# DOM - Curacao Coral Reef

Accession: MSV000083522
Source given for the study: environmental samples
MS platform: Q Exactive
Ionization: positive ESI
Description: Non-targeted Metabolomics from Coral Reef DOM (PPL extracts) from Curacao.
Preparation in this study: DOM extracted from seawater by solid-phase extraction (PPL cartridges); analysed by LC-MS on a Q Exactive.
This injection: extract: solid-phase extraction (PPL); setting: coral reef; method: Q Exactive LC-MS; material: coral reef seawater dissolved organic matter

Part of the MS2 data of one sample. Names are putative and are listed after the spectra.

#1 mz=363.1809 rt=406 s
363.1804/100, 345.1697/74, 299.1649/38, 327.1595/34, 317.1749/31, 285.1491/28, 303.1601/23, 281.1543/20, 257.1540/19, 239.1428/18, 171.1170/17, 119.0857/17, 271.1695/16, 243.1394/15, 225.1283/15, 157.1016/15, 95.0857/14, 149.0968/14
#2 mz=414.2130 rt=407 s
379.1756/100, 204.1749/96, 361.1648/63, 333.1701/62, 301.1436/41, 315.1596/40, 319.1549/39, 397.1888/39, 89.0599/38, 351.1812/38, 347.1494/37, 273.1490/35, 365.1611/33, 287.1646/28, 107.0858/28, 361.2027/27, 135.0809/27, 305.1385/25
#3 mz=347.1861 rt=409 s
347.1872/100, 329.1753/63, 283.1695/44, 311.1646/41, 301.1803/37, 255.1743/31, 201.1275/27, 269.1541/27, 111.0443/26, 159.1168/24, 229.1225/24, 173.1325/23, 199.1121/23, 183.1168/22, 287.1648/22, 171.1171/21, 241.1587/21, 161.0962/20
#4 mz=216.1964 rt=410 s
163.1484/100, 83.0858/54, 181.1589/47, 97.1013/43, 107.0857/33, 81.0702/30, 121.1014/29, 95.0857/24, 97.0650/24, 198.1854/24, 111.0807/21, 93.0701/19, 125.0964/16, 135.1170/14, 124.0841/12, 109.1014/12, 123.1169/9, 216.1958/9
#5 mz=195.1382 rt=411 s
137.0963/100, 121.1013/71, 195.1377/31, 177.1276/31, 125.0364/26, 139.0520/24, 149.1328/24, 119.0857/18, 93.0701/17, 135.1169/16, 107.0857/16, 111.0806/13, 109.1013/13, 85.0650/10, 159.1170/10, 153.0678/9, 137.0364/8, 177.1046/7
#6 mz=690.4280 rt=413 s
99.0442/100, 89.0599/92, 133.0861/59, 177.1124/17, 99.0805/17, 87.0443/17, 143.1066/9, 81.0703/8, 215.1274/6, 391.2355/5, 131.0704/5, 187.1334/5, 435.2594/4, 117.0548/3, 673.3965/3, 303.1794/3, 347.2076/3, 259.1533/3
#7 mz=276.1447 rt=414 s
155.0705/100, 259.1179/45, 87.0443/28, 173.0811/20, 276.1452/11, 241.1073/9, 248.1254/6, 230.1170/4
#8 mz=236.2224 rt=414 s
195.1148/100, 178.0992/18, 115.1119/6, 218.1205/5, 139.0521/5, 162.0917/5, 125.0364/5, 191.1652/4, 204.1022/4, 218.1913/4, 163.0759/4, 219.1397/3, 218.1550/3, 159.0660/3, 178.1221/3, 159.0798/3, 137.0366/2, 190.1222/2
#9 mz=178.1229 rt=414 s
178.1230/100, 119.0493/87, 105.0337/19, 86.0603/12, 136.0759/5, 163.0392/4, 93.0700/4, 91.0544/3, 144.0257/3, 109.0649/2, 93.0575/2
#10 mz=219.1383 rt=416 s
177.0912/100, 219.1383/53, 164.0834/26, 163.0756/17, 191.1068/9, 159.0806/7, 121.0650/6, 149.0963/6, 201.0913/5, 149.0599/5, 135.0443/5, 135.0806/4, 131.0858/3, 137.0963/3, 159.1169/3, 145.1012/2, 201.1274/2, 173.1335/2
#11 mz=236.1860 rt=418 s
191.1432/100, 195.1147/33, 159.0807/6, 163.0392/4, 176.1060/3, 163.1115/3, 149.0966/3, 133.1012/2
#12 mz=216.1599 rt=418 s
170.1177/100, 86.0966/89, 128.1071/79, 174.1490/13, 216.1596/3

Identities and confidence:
1 (363.1809): Ion formula C20H27O6+; adduct and structure open.
Assigned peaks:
- 363.1804 C20H27O6+ precursor
- 345.1697 C20H25O5+ (H2O lost)
- 327.1595 C20H23O4+ (2 H2O lost)
- 317.1749 C19H25O4+ (CH2O2 lost)
- 303.1601 C18H23O4+ (C2H4O2 lost)
- 299.1649 C19H23O3+ (CH2O2 + H2O lost)
- 285.1491 C18H21O3+ (C2H6O3 lost)
- 281.1543 C19H21O2+ (CH6O4 lost)
- 271.1695 C18H23O2+ (C2H4O4 lost)
- 257.1540 C17H21O2+
- 239.1428 C17H19O+
- 225.1283 C16H17O+
- 171.1170 C13H15+
- 157.1016 C12H13+
- 149.0968 C10H13O+
- 119.0857 C9H11+
- 95.0857 C7H11+
2 (414.2130): Ion formula C20H32NO8+; adduct and structure open.
Assigned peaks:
- 379.1756 C20H27O7+ (H2O + NH3 lost)
- 365.1611 C19H25O7+ (CH7NO lost)
- 361.1648 C20H25O6+ (2 H2O + NH3 lost)
- 351.1812 C19H27O6+ (CH5NO2 lost)
- 347.1494 C19H23O6+ (CH9NO2 lost)
- 333.1701 C19H25O5+ (CH7NO3 lost)
- 319.1549 C18H23O5+ (C2H9NO3 lost)
- 315.1596 C19H23O4+ (CH9NO4 lost)
- 305.1385 C17H21O5+
- 301.1436 C18H21O4+
- 287.1646 C18H23O3+
- 273.1490 C17H21O3+
- 204.1749 C14H22N+
- 135.0809 C9H11O+
- 107.0858 C8H11+
- 89.0599 C4H9O2+
3 (347.1861): Ion formula C20H27O5+; adduct and structure open.
Assigned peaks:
- 347.1872 C20H27O5+ precursor
- 329.1753 C20H25O4+ (H2O lost)
- 311.1646 C20H23O3+ (2 H2O lost)
- 301.1803 C19H25O3+ (CH2O2 lost)
- 287.1648 C18H23O3+ (C2H4O2 lost)
- 283.1695 C19H23O2+ (CH2O2 + H2O lost)
- 269.1541 C18H21O2+ (C2H6O3 lost)
- 255.1743 C18H23O+ (C2H4O4 lost)
- 241.1587 C17H21O+
- 229.1225 C15H17O2+
- 201.1275 C14H17O+
- 199.1121 C14H15O+
- 183.1168 C14H15+
- 173.1325 C13H17+
- 171.1171 C13H15+
- 161.0962 C11H13O+
- 159.1168 C12H15+
- 111.0443 C6H7O2+
4 (216.1964): Ion formula C12H26NO2+; adduct and structure open.
Assigned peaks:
- 216.1958 C12H26NO2+ precursor
- 198.1854 C12H24NO+ (H2O lost)
- 181.1589 C12H21O+ (H2O + NH3 lost)
- 163.1484 C12H19+ (2 H2O + NH3 lost)
- 135.1170 C10H15+ (C2H11NO2 lost)
- 123.1169 C9H15+ (C3H11NO2 lost)
- 121.1014 C9H13+ (C3H13NO2 lost)
- 111.0807 C7H11O+
- 109.1014 C8H13+
- 107.0857 C8H11+
- 97.1013 C7H13+
- 97.0650 C6H9O+
- 95.0857 C7H11+
- 93.0701 C7H9+
- 83.0858 C6H11+
- 81.0702 C6H9+
5 (195.1382): Ion formula C12H19O2+; adduct and structure open.
Assigned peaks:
- 195.1377 C12H19O2+ precursor
- 177.1276 C12H17O+ (H2O lost)
- 159.1170 C12H15+ (2 H2O lost)
- 149.1328 C11H17+ (CH2O2 lost)
- 137.0963 C9H13O+ (C3H6O lost)
- 135.1169 C10H15+ (C2H4O2 lost)
- 121.1013 C9H13+ (C3H6O2 lost)
- 119.0857 C9H11+ (C3H8O2 lost)
- 111.0806 C7H11O+ (C5H8O lost)
- 109.1013 C8H13+ (C4H6O2 lost)
- 107.0857 C8H11+ (C4H8O2 lost)
- 93.0701 C7H9+
- 85.0650 C5H9O+
6 (690.4280): C31H64NO15+; most likely C31H60O15 as [M+NH4]+. No structure assigned. Likely class: Organooxygen compounds.
Assigned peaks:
- 215.1274 C11H19O4+
- 187.1334 C10H19O3+
- 177.1124 C8H17O4+
- 143.1066 C8H15O2+
- 133.0861 C6H13O3+
- 131.0704 C6H11O3+
- 99.0805 C6H11O+
- 99.0442 C5H7O2+
- 89.0599 C4H9O2+
- 87.0443 C4H7O2+
- 81.0703 C6H9+
Ranked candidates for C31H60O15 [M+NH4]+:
- C#CCOCCOCCOCCOCCOCCOCCOCCOCCOCCOCCOCCOCCOCCOCCO: 0.19
- C=CC(=O)OCCOCCOCCOCCOCCOCCOCCOCCOCCOCCOCCOCCOCCOCC: 0.06
- none of these: 0.75
7 (276.1447): Ion formula C12H22NO6+; adduct and structure open.
Assigned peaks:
- 276.1452 C12H22NO6+ precursor
- 259.1179 C12H19O6+ (NH3 lost)
- 241.1073 C12H17O5+ (H2O + NH3 lost)
- 173.0811 C8H13O4+
- 155.0705 C8H11O3+
- 87.0443 C4H7O2+
8 (236.2224): Not annotated.
9 (178.1229): C11H16NO+; most likely C11H15NO as [M+H]+. No structure assigned. Likely class: Benzene and substituted derivatives.
Assigned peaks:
- 178.1230 C11H16NO+ precursor
- 136.0759 C8H10NO+ (C3H6 lost)
- 119.0493 C8H7O+ (C3H9N lost)
- 105.0337 C7H5O+ (C4H11N lost)
- 93.0700 C7H9+ (C4H7NO lost)
- 86.0603 C4H8NO+ (C7H8 lost)
10 (219.1383): Ion formula C14H19O2+; adduct and structure open.
Assigned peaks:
- 219.1383 C14H19O2+ precursor
- 191.1068 C12H15O2+ (C2H4 lost)
- 177.0912 C11H13O2+ (C3H6 lost)
- 164.0834 C10H12O2+•
- 163.0756 C10H11O2+ (C4H8 lost)
- 159.0806 C11H11O+ (C3H8O lost)
- 149.0963 C10H13O+ (C4H6O lost)
- 149.0599 C9H9O2+ (C5H10 lost)
- 135.0443 C8H7O2+ (C6H12 lost)
- 121.0650 C8H9O+ (C6H10O lost)
11 (236.1860): No annotation.
12 (216.1599): Best structure, with high confidence: Ethyl 3-(N-butylacetamido)propionate, CCCCN(CCC(=O)OCC)C(C)=O (C11H21NO3, [M+H]+). Likely class: Carboxylic acids and derivatives.
Assigned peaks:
- 216.1596 C11H22NO3+ precursor
- 174.1490 C9H20NO2+ (C2H2O lost)
- 170.1177 C9H16NO2+ (C2H6O lost)
- 128.1071 C7H14NO+ (piece *CN(CCCC)C(C)=O)
- 86.0966 C5H12N+
Ranked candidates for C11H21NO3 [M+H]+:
- Ethyl 3-(N-butylacetamido)propionate, CCCCN(CCC(=O)OCC)C(C)=O: 0.96
- none of these: 0.04
